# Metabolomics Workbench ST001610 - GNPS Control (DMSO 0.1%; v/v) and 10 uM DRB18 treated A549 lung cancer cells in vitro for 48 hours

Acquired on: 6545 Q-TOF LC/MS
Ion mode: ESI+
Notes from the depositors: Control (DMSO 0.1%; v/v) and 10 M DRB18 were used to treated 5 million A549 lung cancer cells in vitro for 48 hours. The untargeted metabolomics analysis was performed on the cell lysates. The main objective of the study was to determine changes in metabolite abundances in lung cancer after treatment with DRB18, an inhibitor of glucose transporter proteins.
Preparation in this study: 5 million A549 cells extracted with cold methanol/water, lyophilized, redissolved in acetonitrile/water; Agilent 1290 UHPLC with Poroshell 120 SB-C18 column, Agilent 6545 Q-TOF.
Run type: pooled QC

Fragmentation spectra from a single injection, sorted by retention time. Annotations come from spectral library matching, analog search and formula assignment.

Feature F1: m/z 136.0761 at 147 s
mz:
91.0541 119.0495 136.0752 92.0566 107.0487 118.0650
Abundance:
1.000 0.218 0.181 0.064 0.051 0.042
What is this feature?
Ion formula C8H10NO+; adduct and structure open. May be an in-source fragment. Confidence 1.00.
Assigned peaks: 91.0541 C7H7+ loss of CH3NO | 107.0487 C7H7O+ loss of CH3N | 118.0650 C8H8N+ loss of H2O | 119.0495 C8H7O+ loss of NH3 | 136.0752 precursor

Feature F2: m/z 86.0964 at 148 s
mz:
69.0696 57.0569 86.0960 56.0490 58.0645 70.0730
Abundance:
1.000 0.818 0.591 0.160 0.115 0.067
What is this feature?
Ion formula C5H12N+; adduct and structure open. Confidence 0.95.
Assigned peaks: 56.0490 C3H6N+ loss of C2H6 | 58.0645 C3H8N+ loss of C2H4 | 69.0696 C5H9+ loss of NH3 | 86.0960 precursor

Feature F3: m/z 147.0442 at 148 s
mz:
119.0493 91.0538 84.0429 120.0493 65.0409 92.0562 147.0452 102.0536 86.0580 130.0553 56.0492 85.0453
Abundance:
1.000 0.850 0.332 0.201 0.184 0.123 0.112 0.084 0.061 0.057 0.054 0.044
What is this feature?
Ion formula C9H7O2+; adduct and structure open. May be an in-source fragment. Confidence 1.00.
Assigned peaks: 91.0538 C7H7+ loss of C2O2 | 119.0493 C8H7O+ loss of CO | 147.0452 precursor

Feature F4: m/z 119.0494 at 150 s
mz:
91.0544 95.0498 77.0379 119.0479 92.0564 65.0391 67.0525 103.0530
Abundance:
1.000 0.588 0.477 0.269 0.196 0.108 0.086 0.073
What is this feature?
Ion formula C8H7O+; adduct and structure open. May be an in-source fragment. Confidence 0.91.
Assigned peaks: 65.0391 C5H5+ loss of C3H2O | 77.0379 C6H5+ loss of C2H2O | 91.0544 C7H7+ loss of CO | 119.0479 precursor

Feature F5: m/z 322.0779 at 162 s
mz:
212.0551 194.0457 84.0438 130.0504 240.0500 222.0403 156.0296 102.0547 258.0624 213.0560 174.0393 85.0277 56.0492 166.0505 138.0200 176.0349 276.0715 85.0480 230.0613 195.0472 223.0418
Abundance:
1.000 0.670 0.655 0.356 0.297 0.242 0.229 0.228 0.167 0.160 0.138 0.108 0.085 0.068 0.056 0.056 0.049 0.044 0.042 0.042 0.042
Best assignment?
C11H16NO10+; most likely C11H15NO10 as [M+H]+. No structure assigned. Likely class: Carboxylic acids and derivatives. Confidence 0.99.
Ranked candidates for C11H15NO10 [M+H]+: O=C(O)CCC(NC(=O)CC(O)(CC(=O)O)C(=O)O)C(=O)O, p=0.30 | O=C(O)CCC(NC(=O)C(O)(CC(=O)O)CC(=O)O)C(=O)O, p=0.23 | NC(CCC(=O)O)C(=O)OC(CC(=O)O)(CC(=O)O)C(=O)O, p=0.05 | something else, p=0.42
Assigned peaks: 56.0492 C3H6N+ | 84.0438 C4H6NO+ | 85.0277 C4H5O2+ | 102.0547 C4H8NO2+ | 130.0504 C5H8NO3+ | 156.0296 C6H6NO4+ | 166.0505 C8H8NO3+ | 174.0393 C6H8NO5+ | 176.0349 C9H6NO3+ | 194.0457 C9H8NO4+ | 212.0551 C9H10NO5+ | 222.0403 C10H8NO5+ | 240.0500 C10H10NO6+ loss of CH6O4 | 276.0715 C10H14NO8+ loss of CH2O2

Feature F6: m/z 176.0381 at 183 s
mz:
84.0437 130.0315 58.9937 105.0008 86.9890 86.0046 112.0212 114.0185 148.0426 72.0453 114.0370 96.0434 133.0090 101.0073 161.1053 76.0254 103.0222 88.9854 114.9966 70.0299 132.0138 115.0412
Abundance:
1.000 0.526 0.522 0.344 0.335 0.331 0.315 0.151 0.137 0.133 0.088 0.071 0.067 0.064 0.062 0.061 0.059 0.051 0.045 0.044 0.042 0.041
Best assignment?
Ion formula C6H10NO3S+; adduct and structure open. Likely class: Carboxylic acids and derivatives. Confidence 1.00.
Ranked candidates: 2-acetyl-1,3-thiazolidine-4-carboxylic acid, CC(=O)C1NC(C(=O)O)CS1 as [M+H]+, p=0.35 | 2-(1,2-dihydroxyethyl)-1,3-thiazolidine-4-carboxylic acid, O=C(O)C1CSC(C(O)CO)N1 as [M+H-H2O]+, p=0.04 | O=CCC1NC(C(=O)O)CS1 as [M+H]+ (in silico), p=0.03 | something else, p=0.58
Assigned peaks: 72.0453 C3H6NO+ | 84.0437 C4H6NO+ loss of C2H4O2S | 86.9890 C3H3OS+ loss of C3H7NO2 | 96.0434 C5H6NO+ loss of CH4O2S | 105.0008 C3H5O2S+ loss of C3H5NO | 112.0212 C5H6NS+ loss of CH2O2 + H2O | 114.0185 C4H4NO3+ loss of C2H6S | 114.0370 C5H8NS+ loss of CH2O3 | 130.0315 C5H8NOS+ loss of CH2O2 | 148.0426 C5H10NO2S+ loss of CO

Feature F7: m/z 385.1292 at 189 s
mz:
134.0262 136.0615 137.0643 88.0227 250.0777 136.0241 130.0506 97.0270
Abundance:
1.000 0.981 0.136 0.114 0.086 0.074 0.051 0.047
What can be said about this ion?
[M+H]+, C14H20N6O5S, Nc1ncnc2c1ncn2C1OC(CSCCC(N)C(=O)O)C(O)C1O, S-adenosylhomocysteine [level 2]. Belongs to 5-deoxyribonucleosides.
Assigned peaks: 134.0262 C4H8NO2S+ from *SCCC(N)C(=O)O | 136.0615 C5H6N5+ protonated adenine

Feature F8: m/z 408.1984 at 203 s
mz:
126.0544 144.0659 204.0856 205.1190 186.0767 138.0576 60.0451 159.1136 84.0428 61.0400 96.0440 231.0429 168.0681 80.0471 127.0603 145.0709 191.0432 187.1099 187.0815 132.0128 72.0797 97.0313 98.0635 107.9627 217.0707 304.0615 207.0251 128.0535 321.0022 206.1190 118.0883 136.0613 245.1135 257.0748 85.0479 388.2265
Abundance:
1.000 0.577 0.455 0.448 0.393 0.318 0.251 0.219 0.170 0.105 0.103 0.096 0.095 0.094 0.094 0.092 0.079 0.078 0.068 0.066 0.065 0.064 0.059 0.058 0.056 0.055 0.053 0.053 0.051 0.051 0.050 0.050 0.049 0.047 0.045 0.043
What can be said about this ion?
C16H30N3O9+; most likely C16H29N3O9 as [M+H]+. No structure assigned. Confidence 0.96.
Ranked candidates for C16H29N3O9 [M+H]+: CC(=O)NC1C(OCC(N)C(=O)NC(C(=O)O)C(C)C)OC(CO)C(O)C1O (in silico), p=0.20 | something else, p=0.80
Assigned peaks: 60.0451 C2H6NO+ | 72.0797 C4H10N+ | 96.0440 C5H6NO+ | 126.0544 C6H8NO2+ | 144.0659 C6H10NO3+ | 159.1136 C7H15N2O2+ | 186.0767 C8H12NO4+ | 204.0856 C8H14NO5+ | 205.1190 C8H17N2O4+ | 207.0251 C5H7N2O7+ | 217.0707 C9H13O6+ | 245.1135 C10H17N2O5+

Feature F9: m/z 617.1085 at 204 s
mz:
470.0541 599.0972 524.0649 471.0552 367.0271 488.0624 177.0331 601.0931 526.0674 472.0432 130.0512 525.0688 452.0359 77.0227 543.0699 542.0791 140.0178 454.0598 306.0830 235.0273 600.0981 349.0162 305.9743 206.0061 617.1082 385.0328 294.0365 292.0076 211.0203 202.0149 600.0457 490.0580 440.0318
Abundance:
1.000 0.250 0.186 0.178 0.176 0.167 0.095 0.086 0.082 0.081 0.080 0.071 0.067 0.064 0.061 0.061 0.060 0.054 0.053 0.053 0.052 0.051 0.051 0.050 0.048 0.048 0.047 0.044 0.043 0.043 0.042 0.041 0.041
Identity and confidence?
Best formula C26H14F2N10O7 as [M+H]+; not identified further.
Assigned peaks: 77.0227 C2H5O3+ | 599.0972 C26H13F2N10O6+ loss of H2O | 617.1082 precursor

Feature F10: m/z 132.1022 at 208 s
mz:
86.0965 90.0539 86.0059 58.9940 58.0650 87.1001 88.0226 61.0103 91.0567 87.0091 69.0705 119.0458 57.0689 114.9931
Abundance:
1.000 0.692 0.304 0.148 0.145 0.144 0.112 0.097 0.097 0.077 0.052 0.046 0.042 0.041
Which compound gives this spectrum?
C6H14NO2+; most likely C6H13NO2 as [M+H]+. No structure assigned. Likely class: Carboxylic acids and derivatives. Confidence 0.97.
Ranked candidates for C6H13NO2 [M+H]+: Leucine, CC(C)CC(N)C(=O)O, p=0.17 | Isoleucine, CCC(C)C(N)C(=O)O, p=0.04 | something else, p=0.79
Assigned peaks: 57.0689 C4H9+ loss of C2H5NO2 | 58.0650 C3H8N+ loss of C3H6O2 | 69.0705 C5H9+ loss of CH5NO2 | 86.0965 C5H12N+ loss of CH2O2 | 90.0539 C3H8NO2+ loss of C3H6

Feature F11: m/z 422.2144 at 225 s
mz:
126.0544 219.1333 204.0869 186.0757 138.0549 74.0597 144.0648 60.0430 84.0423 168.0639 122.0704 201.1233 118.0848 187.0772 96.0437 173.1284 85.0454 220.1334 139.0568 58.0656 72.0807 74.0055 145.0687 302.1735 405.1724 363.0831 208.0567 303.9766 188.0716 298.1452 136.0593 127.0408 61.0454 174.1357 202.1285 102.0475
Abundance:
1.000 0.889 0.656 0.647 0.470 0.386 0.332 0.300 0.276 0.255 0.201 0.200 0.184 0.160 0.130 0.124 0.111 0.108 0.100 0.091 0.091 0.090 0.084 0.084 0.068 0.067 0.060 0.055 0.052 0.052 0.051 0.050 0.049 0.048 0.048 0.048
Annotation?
C17H32N3O9+; most likely C17H31N3O9 as [M+H]+. No structure assigned. Likely class: Organooxygen compounds. Confidence 0.91.
Ranked candidates for C17H31N3O9 [M+H]+: CC(=O)NC1C(OC(C)C(N)C(=O)NC(C(=O)O)C(C)C)OC(CO)C(O)C1O (in silico), p=0.17 | something else, p=0.83
Assigned peaks: 58.0656 C3H8N+ | 72.0807 C4H10N+ | 74.0597 C3H8NO+ | 96.0437 C5H6NO+ | 122.0704 C6H8N3+ | 126.0544 C6H8NO2+ | 136.0593 C4H10NO4+ | 138.0549 C7H8NO2+ | 144.0648 C6H10NO3+ | 173.1284 C8H17N2O2+ | 186.0757 C8H12NO4+ | 201.1233 C9H17N2O3+ | 204.0869 C8H14NO5+ | 208.0567 C5H10N3O6+ | 219.1333 C9H19N2O4+ | 220.1334 C13H18NO2+

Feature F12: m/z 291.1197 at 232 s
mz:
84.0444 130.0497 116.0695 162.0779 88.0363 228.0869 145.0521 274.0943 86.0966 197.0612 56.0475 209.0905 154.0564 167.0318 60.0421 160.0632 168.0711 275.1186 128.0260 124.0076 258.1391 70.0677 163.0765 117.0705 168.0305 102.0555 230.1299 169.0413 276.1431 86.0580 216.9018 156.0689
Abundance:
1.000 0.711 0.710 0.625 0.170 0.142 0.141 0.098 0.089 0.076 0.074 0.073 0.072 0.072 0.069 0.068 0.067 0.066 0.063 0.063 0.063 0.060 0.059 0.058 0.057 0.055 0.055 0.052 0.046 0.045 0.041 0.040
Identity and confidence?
C11H19N2O7+; most likely C11H18N2O7 as [M+H]+. No structure assigned. Confidence 0.95.
Ranked candidates for C11H18N2O7 [M+H]+: COC(=O)CCC(NC(=O)CCC(N)C(=O)O)C(=O)O (in silico), p=0.22 | something else, p=0.78
Assigned peaks: 84.0444 C4H6NO+ | 86.0966 C5H12N+ | 102.0555 C4H8NO2+ | 116.0695 C5H10NO2+ | 130.0497 C5H8NO3+ | 145.0521 C9H7NO+• | 162.0779 C9H10N2O+• | 228.0869 C10H14NO5+ loss of CH5NO2

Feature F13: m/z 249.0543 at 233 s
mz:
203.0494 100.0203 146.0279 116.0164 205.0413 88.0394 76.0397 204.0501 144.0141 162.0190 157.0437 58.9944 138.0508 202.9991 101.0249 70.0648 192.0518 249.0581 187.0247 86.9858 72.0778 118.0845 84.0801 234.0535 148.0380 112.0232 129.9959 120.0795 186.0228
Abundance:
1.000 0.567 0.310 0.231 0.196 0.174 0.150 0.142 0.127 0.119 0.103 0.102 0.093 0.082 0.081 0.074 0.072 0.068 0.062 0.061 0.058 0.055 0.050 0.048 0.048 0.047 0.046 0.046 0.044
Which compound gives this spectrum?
C8H13N2O5S+; most likely C8H12N2O5S as [M+H]+. No structure assigned. Likely class: Carboxylic acids and derivatives. Confidence 0.95.
Ranked candidates for C8H12N2O5S [M+H]+: CC1(C(=O)O)NC(C(=O)NCC(=O)O)CS1 (in silico), p=0.17 | O=C(O)CNC(=O)C1CSCC(C(=O)O)N1 (in silico), p=0.03 | something else, p=0.80
Assigned peaks: 58.9944 C2H3S+ | 70.0648 C4H8N+ | 76.0397 C2H6NO2+ | 84.0801 C5H10N+ | 88.0394 C3H6NO2+ | 112.0232 CH6NO5+ | 116.0164 C4H6NOS+ | 129.9959 C4H4NO2S+ | 146.0279 C5H8NO2S+ | 157.0437 C6H9N2OS+ loss of C2H4O4 | 186.0228 C7H8NO3S+ loss of CH5NO2 | 203.0494 C7H11N2O3S+ loss of CH2O2

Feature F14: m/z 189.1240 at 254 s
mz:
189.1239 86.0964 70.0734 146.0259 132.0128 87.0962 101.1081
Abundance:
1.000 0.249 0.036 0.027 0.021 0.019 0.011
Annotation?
C8H17N2O3+; most likely C8H16N2O3 as [M+H]+. No structure assigned. Likely class: Carboxylic acids and derivatives. Confidence 0.98.
Ranked candidates for C8H16N2O3 [M+H]+: Gly-Leu, CC(C)CC(NC(=O)CN)C(=O)O, p=0.29 | something else, p=0.71
Assigned peaks: 86.0964 C5H12N+ | 101.1081 C5H13N2+ loss of C3H4O3 | 189.1239 precursor

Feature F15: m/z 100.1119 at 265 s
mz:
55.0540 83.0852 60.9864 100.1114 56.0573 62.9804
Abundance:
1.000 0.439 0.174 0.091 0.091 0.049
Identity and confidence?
Ion formula C6H14N+; adduct and structure open. Confidence 0.92.
Assigned peaks: 55.0540 C4H7+ loss of C2H7N | 83.0852 C6H11+ loss of NH3 | 100.1114 precursor

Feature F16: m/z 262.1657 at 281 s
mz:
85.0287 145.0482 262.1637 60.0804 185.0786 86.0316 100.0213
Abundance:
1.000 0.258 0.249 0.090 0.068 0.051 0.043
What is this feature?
[M+H]+ of CAR 5:0;O, C12H23NO5 (rule-based lipid annotation).
Assigned peaks: 60.0804 C3H10N+ | 85.0287 C4H5O2+ | 262.1637 precursor

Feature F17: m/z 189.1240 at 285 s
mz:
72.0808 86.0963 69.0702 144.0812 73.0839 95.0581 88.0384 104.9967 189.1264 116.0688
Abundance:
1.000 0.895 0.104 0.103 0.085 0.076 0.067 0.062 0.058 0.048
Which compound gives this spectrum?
C8H17N2O3+; most likely C8H16N2O3 as [M+H]+. No structure assigned. Likely class: Carboxylic acids and derivatives. Confidence 0.96.
Assigned peaks: 69.0702 C5H9+ | 72.0808 C4H10N+ | 86.0963 C5H12N+ | 88.0384 C3H6NO2+

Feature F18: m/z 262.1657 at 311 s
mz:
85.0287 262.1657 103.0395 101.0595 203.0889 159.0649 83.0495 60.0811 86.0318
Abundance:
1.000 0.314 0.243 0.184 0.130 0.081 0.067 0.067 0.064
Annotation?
Fragments are those of a acylcarnitine. Mass fits CAR 5:0;O, C12H23NO5, as [M+H]+.
Assigned peaks: 60.0811 C3H10N+ | 83.0495 C5H7O+ | 85.0287 C4H5O2+ | 101.0595 C5H9O2+ | 103.0395 C4H7O3+ | 159.0649 C7H11O4+ | 262.1657 precursor
